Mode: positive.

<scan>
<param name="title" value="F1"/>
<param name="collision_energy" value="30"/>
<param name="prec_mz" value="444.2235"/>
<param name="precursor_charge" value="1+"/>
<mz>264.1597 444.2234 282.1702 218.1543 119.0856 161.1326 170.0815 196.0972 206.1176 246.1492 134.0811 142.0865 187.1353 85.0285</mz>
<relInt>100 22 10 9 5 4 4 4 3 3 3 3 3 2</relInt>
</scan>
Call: The ion is C21H34NO9+. Observed at 466 s.
Annotated peaks: 119.0856 = C9H11+; 161.1326 = C12H17+; 218.1543 = C14H20NO+; 264.1597 = C15H22NO3+; 282.1702 = C15H24NO4+; 444.2234 = precursor

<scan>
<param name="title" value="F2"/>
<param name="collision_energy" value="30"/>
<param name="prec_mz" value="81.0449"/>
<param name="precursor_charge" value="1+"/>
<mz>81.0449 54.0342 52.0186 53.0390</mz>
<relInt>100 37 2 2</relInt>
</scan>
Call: The ion is C4H5N2+. Possibly formed in the source. Observed at 468 s.
Annotated peaks: 52.0186 = C3H2N+ loss of CH3N; 54.0342 = C3H4N+ loss of HCN; 81.0449 = precursor

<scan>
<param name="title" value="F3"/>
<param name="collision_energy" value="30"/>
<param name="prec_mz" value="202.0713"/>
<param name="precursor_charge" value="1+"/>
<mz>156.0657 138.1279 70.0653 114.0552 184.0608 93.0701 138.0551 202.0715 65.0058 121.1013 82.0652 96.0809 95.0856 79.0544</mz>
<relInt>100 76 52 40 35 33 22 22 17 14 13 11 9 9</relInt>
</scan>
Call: Ion C8H12NO5+, likely [M+H]+ of C8H11NO5; structure open. Class: Carboxylic acids and derivatives. Observed at 468 s.
Annotated peaks: 70.0653 = C4H8N+; 79.0544 = C6H7+; 82.0652 = C5H8N+; 93.0701 = C7H9+; 95.0856 = C7H11+; 96.0809 = C6H10N+; 114.0552 = C5H8NO2+ loss of C3H4O3; 138.0551 = C7H8NO2+ loss of CH2O2 + H2O; 156.0657 = C7H10NO3+ loss of CH2O2; 184.0608 = C8H10NO4+ loss of H2O; 202.0715 = precursor
Structure candidates for C8H11NO5 [M+H]+, most likely first: 1-(2-carboxyacetyl)pyrrolidine-2-carboxylic acid, O=C(O)CC(=O)N1CCCC1C(=O)O, p=39%; something else, p=61%

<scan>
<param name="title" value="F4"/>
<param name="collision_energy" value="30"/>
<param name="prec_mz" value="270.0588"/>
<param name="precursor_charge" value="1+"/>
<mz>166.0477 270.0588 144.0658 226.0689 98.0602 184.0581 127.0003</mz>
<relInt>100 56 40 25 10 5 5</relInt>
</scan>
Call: Ion C9H13NNaO7+, likely [M+Na]+ of C9H13NO7; structure open. Class: Carboxylic acids and derivatives. Observed at 464 s.
Annotated peaks: 98.0602 = C5H8NO+; 127.0003 = C3H4NaO4+; 144.0658 = C6H10NO3+; 166.0477 = C6H9NNaO3+; 184.0581 = C6H11NNaO4+ loss of C3H2O3; 226.0689 = C8H13NNaO5+ loss of CO2; 270.0588 = precursor
Structure candidates for C9H13NO7 [M+Na]+, most likely first: CC(=O)NC(CCOC(=O)CC(=O)O)C(=O)O (in silico), p=19%; something else, p=81%

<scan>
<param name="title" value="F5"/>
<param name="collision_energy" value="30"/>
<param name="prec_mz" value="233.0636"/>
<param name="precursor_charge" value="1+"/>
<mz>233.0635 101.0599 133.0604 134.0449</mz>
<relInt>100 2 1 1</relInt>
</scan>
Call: Ion C7H14NaO7+, likely [M+Na]+ of C7H14O7; structure open. Another ion of the same compound would help confirm this. Observed at 463 s.
Annotated peaks: 101.0599 = C5H9O2+; 233.0635 = precursor

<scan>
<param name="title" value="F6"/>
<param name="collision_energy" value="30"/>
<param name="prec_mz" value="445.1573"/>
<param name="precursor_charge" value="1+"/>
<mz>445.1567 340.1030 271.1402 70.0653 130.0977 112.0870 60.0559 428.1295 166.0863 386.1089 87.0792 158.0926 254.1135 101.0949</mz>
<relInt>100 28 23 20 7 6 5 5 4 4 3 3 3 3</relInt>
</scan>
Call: Ion formula probably C17H25N4O10+. Class: Carboxylic acids and derivatives. Observed at 469 s.
Annotated peaks: 70.0653 = C4H8N+; 112.0870 = C5H10N3+; 130.0977 = C5H12N3O+; 158.0926 = C6H12N3O2+; 166.0863 = C9H12NO2+; 254.1135 = C11H16N3O4+; 271.1402 = C11H19N4O4+; 340.1030 = C15H18NO8+; 386.1089 = C16H20NO10+ loss of CH5N3; 428.1295 = C17H22N3O10+ loss of NH3; 445.1567 = precursor

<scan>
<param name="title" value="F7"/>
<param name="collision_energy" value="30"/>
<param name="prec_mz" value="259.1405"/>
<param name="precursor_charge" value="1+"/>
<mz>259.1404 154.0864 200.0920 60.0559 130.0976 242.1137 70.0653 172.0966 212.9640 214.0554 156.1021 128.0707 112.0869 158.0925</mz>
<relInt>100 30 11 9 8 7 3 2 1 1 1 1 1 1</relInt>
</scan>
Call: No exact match. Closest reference: Octopine, CC(NC(CCCN=C(N)N)C(=O)O)C(=O)O ([M+H]+ 247.1401), shifted by +12.0000 (+C). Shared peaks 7, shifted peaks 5. Formula C10H18N4O4, [M+H]+. Treat the relationship as a lead only. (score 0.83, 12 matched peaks). Observed at 461 s.
Annotated peaks: 70.0653 = C4H8N+; 112.0869 = C5H10N3+; 128.0707 = C6H10NO2+; 130.0976 = C5H12N3O+; 154.0864 = C8H12NO2+; 156.1021 = C8H14NO2+; 158.0925 = C6H12N3O2+; 200.0920 = C9H14NO4+ loss of CH5N3; 242.1137 = C10H16N3O4+ loss of NH3; 259.1404 = precursor

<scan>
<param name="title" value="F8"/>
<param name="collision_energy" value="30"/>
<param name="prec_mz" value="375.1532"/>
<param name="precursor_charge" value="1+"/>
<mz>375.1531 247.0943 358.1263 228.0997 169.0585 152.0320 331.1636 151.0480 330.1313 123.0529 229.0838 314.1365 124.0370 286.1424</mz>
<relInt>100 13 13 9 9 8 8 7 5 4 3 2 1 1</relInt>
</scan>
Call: Ion C17H24N2NaO6+, likely [M+Na]+ of C17H24N2O6; structure open. Class: Carboxylic acids and derivatives. Observed at 458 s.
Annotated peaks: 123.0529 = C4H8N2NaO+; 124.0370 = C4H7NNaO2+; 151.0480 = C5H8N2NaO2+; 152.0320 = C5H7NNaO3+; 169.0585 = C5H10N2NaO3+; 228.0997 = C12H15NNaO2+; 229.0838 = C12H14NaO3+; 247.0943 = C12H16NaO4+; 286.1424 = C15H21NNaO3+ loss of C2H3NO3; 314.1365 = C16H21NNaO4+ loss of CH3NO2; 330.1313 = C16H21NNaO5+ loss of CH3NO; 331.1636 = C16H24N2NaO4+ loss of CO2; 358.1263 = C17H21NNaO6+ loss of NH3; 375.1531 = precursor

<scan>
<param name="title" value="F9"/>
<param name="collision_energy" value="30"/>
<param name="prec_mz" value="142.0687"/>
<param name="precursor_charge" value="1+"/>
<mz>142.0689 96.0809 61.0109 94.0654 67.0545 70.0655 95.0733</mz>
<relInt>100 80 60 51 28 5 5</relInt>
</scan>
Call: The ion is C7H12NS+. Observed at 452 s.
Annotated peaks: 61.0109 = C2H5S+ loss of C5H7N; 67.0545 = C5H7+ loss of C2H5NS; 70.0655 = C4H8N+ loss of C3H4S; 94.0654 = C6H8N+ loss of CH4S; 96.0809 = C6H10N+ loss of CH2S; 142.0689 = precursor

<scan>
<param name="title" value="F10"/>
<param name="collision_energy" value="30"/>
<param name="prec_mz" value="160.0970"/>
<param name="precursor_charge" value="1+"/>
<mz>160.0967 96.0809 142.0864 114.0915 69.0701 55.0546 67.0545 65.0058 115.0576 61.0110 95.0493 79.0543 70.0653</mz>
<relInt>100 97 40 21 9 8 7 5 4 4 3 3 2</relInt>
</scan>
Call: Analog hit: 2-amino-3-hydroxynonanoic acid | CCCCCCC(O)C(N)C(=O)O | [M+H]+ | delta -30.0470 | -C2H6. (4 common, 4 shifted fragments) That gives C7H13NO3 ([M+H]+). Treat the relationship as a lead only. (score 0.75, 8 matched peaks). Observed at 462 s.
Annotated peaks: 55.0546 = C4H7+; 67.0545 = C5H7+ loss of C2H7NO3; 69.0701 = C5H9+ loss of C2H5NO3; 70.0653 = C4H8N+ loss of C3H6O3; 79.0543 = C6H7+ loss of CH7NO3; 95.0493 = C6H7O+ loss of CH7NO2; 96.0809 = C6H10N+ loss of CH2O2 + H2O; 114.0915 = C6H12NO+ loss of CH2O2; 142.0864 = C7H12NO2+ loss of H2O; 160.0967 = precursor

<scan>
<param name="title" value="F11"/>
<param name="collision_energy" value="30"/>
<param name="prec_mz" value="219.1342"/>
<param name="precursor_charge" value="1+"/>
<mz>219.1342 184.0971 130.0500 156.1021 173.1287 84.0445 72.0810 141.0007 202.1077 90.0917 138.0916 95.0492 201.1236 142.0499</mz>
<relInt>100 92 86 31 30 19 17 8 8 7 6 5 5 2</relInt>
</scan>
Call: Ion C9H19N2O4+, likely [M+H]+ of C9H18N2O4; structure open. Class: Carboxylic acids and derivatives. Observed at 452 s.
Annotated peaks: 72.0810 = C4H10N+; 84.0445 = C4H6NO+; 90.0917 = C4H12NO+; 95.0492 = C6H7O+; 130.0500 = C5H8NO3+ loss of C4H11NO; 138.0916 = C8H12NO+ loss of CH7NO3; 156.1021 = C8H14NO2+ loss of CH5NO2; 173.1287 = C8H17N2O2+ loss of CH2O2; 184.0971 = C9H14NO3+ loss of H2O + NH3; 201.1236 = C9H17N2O3+ loss of H2O; 202.1077 = C9H16NO4+ loss of NH3; 219.1342 = precursor
Structure candidates for C9H18N2O4 [M+H]+, most likely first: 5-amino-2-(2-hydroxybutylamino)-5-oxopentanoic acid, CCC(O)CNC(CCC(N)=O)C(=O)O, p=30%; something else, p=70%

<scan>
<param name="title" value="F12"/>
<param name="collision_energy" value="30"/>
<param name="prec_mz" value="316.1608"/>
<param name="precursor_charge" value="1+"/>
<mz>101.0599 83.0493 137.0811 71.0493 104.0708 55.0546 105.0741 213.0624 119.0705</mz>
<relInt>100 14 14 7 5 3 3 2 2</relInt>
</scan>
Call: The ion is C11H26NO9+. Observed at 460 s.
Annotated peaks: 71.0493 = C4H7O+; 83.0493 = C5H7O+; 101.0599 = C5H9O2+; 137.0811 = C5H13O4+

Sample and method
Species: Arabidopsis thaliana
Instrument: Thermo Q Exactive HF hybrid Orbitrap
Run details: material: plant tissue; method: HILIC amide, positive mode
Project: Arabidopsis Nit1 knockout metabolomics
